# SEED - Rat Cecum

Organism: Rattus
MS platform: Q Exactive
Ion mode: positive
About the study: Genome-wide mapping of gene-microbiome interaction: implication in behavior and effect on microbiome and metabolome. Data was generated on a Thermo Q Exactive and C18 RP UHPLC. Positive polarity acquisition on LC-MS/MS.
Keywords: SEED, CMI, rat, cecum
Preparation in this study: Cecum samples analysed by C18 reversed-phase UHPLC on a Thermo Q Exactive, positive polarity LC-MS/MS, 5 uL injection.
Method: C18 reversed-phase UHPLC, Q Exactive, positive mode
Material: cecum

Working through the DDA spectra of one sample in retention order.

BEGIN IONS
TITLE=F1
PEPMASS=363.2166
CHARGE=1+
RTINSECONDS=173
363.2180 51 precursor
345.2058 100 C21H29O4+ loss of H2O
327.1960 42 C21H27O3+ loss of 2 H2O
317.2106 89 C20H29O3+ loss of CH2O2
309.1834 38
299.1994 52 C20H27O2+ loss of CH2O2 + H2O
285.1837 24 C19H25O2+ loss of C2H6O3
281.1902 57 C20H25O+ loss of CH6O4
267.1742 27 C19H23O+ loss of C2H8O4
263.1795 21 C20H23+
239.1791 27 C18H23+
237.1634 10 C18H21+
227.1428 10 C16H19O+
209.1319 10
201.1630 36 C15H21+
199.1481 36 C15H19+
197.1320 10 C15H17+
185.1325 10 C14H17+
183.1171 17 C14H15+
145.1010 38 C11H13+
143.0857 10 C11H11+
85.0648 86 C5H9O+
END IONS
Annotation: C21H31O5+; most likely C21H30O5 as [M+H]+. No structure assigned.
Structure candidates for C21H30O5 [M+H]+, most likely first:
- 5beta-Dihydroaldosterone, CC12CCC(=O)CC1CCC1C2C(O)CC2(C=O)C(C(=O)CO)CCC12: 0.10
- CC(=O)C1CCC2C3CCC4CC(=O)CCC4(C)C3C(O)CC12C(=O)O: 0.05
- other: 0.85

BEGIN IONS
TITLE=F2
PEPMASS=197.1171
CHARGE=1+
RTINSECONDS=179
197.1171 63 precursor
179.1068 64 C11H15O2+ loss of H2O
174.9851 7
161.0961 12 C11H13O+ loss of 2 H2O
141.0547 8 C7H9O3+ loss of C4H8
137.0959 38 C9H13O+ loss of C2H4O2
135.1164 21 C10H15+ loss of CH2O3
133.1013 21 C10H13+ loss of CH2O2 + H2O
113.9637 5
113.0596 63 C6H9O2+ loss of C5H8O
109.1007 7 C8H13+ loss of C3H4O3
109.0647 9 C7H9O+ loss of C4H8O2
107.0856 12 C8H11+ loss of C3H6O3
95.0489 7 C6H7O+
91.0541 100 C7H7+
83.0492 8 C5H7O+
71.0494 8 C4H7O+
61.0054 4
END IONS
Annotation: The ion is C11H17O3+.

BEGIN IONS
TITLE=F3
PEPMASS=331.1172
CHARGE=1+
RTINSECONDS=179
313.1068 13 C18H17O5+ loss of H2O
295.0959 13 C18H15O4+ loss of 2 H2O
165.0546 9 C9H9O3+
161.0595 5 C10H9O2+
150.0629 7
149.0596 100 C9H9O2+
123.0440 15 C7H7O2+
END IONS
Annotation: C18H19O6+; most likely C18H18O6 as [M+H]+. No structure assigned. Class: Furanoid lignans.
Structure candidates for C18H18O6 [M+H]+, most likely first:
- 3,4-bis[(3,4-dihydroxyphenyl)methyl]oxolan-2-one, O=C1OCC(Cc2ccc(O)c(O)c2)C1Cc1ccc(O)c(O)c1: 0.13
- O=C1OCC(Cc2cc(O)cc(O)c2)C1Cc1cc(O)cc(O)c1 (in silico): 0.06
- other: 0.81

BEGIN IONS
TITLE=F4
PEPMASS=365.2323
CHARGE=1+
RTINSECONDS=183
365.2320 35 precursor
347.2216 27 C21H31O4+ loss of H2O
329.2099 20 C21H29O3+ loss of 2 H2O
312.2036 8
311.2000 100 C21H27O2+ loss of 3 H2O
301.2170 8 C20H29O2+ loss of CH2O2 + H2O
293.1896 12 C21H25O+ loss of H8O4
283.2048 15
275.1796 7 C21H23+ loss of H10O5
265.1944 11 C20H25+
257.1899 9
251.1790 12 C19H23+
239.1790 13 C18H23+
183.1167 8 C14H15+
159.1175 9 C12H15+
157.1015 9 C12H13+
147.1172 10 C11H15+
145.1009 11 C11H13+
143.0852 9 C11H11+
131.0857 7 C10H11+
107.0854 10 C8H11+
81.0701 10 C6H9+
END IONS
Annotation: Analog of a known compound (CC(CCC(=O)O)C1CCC2C3C(=O)C(O)C4CC(O)CCC4(C)C3CCC12C); mass difference -42.0470, -C3H6. So [M+H]+ of C21H32O5. Treat the relationship as a lead only.

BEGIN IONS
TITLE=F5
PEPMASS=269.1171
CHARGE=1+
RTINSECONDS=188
269.1158 100 precursor
252.1089 3
251.1474 3
251.1060 73 C17H15O2+ loss of H2O
237.0907 14 C16H13O2+ loss of CH4O
236.0830 4
211.0727 3
209.0959 16 C15H13O+ loss of C2H4O2
163.0755 6 C10H11O2+
159.0439 15 C10H7O2+
149.0594 6 C9H9O2+
145.0643 4 C10H9O+
137.0594 10 C8H9O2+
133.0645 10 C9H9O+
132.0558 3
131.0490 6 C9H7O+
125.0593 11 C7H9O2+
109.0646 3 C7H9O+
107.0491 30 C7H7O+
END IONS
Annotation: The ion is C17H17O3+.

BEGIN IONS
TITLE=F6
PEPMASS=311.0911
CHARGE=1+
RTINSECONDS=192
311.0909 70 precursor
265.0859 13 C17H13O3+ loss of CH2O2
248.0790 8
247.0750 100 C17H11O2+ loss of CH2O2 + H2O
219.0804 7 C16H11O+ loss of C2H4O4
211.0757 7 C14H11O2+
107.0491 8 C7H7O+
END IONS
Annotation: The ion is C18H15O5+.

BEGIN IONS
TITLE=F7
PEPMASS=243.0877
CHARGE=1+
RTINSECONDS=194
243.0875 100 precursor
216.0764 16 C11H10N3O2+ loss of HCN
200.0820 2 C11H10N3O+ loss of HNCO
198.0640 1
172.0865 19 C10H10N3+ loss of C2HNO2
142.9930 1
117.9062 1
89.9238 1
62.0375 1
END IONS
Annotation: Best structure, with high confidence: lumichrome, Cc1cc2nc3[nH]c(=O)[nH]c(=O)c3nc2cc1C (C12H10N4O2, [M+H]+).
Structure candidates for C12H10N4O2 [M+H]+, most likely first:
- lumichrome, Cc1cc2nc3[nH]c(=O)[nH]c(=O)c3nc2cc1C: 0.94
- other: 0.06

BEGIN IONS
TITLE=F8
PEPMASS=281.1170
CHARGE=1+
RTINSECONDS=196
281.1167 100 precursor
264.1098 4
263.1062 30 C18H15O2+ loss of H2O
239.1069 11 C16H15O2+ loss of C2H2O
235.1114 5 C17H15O+ loss of CH2O2
187.0753 32 C12H11O2+ loss of C6H6O
161.0596 22 C10H9O2+
159.0806 4 C11H11O+
145.0647 17 C10H9O+
133.0647 25 C9H9O+
107.0491 88 C7H7O+
END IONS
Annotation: The ion is C18H17O3+.

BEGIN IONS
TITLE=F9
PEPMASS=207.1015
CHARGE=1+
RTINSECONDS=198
207.1010 32 precursor
190.0932 4
189.0908 100 C12H13O2+ loss of H2O
163.0750 5 C10H11O2+ loss of C2H4O
161.0597 33 C10H9O2+ loss of C2H6O
147.0440 9 C9H7O2+ loss of C3H8O
123.0438 92 C7H7O2+ loss of C5H8O
END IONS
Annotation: The ion is C12H15O3+.

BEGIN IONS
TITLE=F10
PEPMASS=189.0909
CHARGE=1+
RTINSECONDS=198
189.0907 100 precursor
174.0681 2
169.9925 1
165.9028 2
161.0959 2 C11H13O+ loss of CO
161.0596 32 C10H9O2+ loss of C2H4
160.0513 2
150.1702 1
148.0510 6 C9H8O2+•
147.0439 10 C9H7O2+ loss of C3H6
143.0853 2 C11H11+ loss of CH2O2
133.0648 2 C9H9O+ loss of C3H4O
123.0439 17 C7H7O2+ loss of C5H6
119.0856 2 C9H11+ loss of C3H2O2
107.0492 1 C7H7O+ loss of C5H6O
94.0046 1
86.0964 2
79.0541 3 C6H7+
END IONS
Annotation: The ion is C12H13O2+. Possibly an in-source product of F9.

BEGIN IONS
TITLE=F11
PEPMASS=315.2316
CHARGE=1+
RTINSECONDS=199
315.2311 100 precursor
298.2237 5
297.2203 60 C21H29O+ loss of H2O
279.2107 20 C21H27+ loss of 2 H2O
269.1899 15 C19H25O+ loss of C2H6O
253.1951 4 C19H25+ loss of C2H6O2
251.1792 22 C19H23+ loss of C2H8O2
223.1475 5
215.1432 12 C15H19O+
209.1320 4
195.1167 5
173.1324 5 C13H17+
171.1166 4 C13H15+
163.1119 9 C11H15O+
159.1166 11 C12H15+
147.1169 10 C11H15+
145.1013 11 C11H13+
133.1011 5 C10H13+
109.1011 4 C8H13+
107.0854 9 C8H11+
93.0699 4 C7H9+
85.0649 13 C5H9O+
END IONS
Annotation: The ion is C21H31O2+.

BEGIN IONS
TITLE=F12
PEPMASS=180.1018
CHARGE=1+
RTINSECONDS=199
180.1018 100 precursor
162.0912 6 C10H12NO+ loss of H2O
156.9692 1
139.0947 1
138.0912 14 C8H12NO+ loss of C2H2O
136.1121 4 C9H14N+ loss of CO2
135.1042 1
134.0963 2 C9H12N+ loss of CH2O2
121.0886 8 C8H11N+•
120.0806 13 C8H10N+ loss of C2H4O2
116.9721 1
116.0018 1
110.0964 3 C7H12N+ loss of C3H2O2
107.0727 1
97.9914 1
56.9652 2
END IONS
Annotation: The ion is C10H14NO2+.
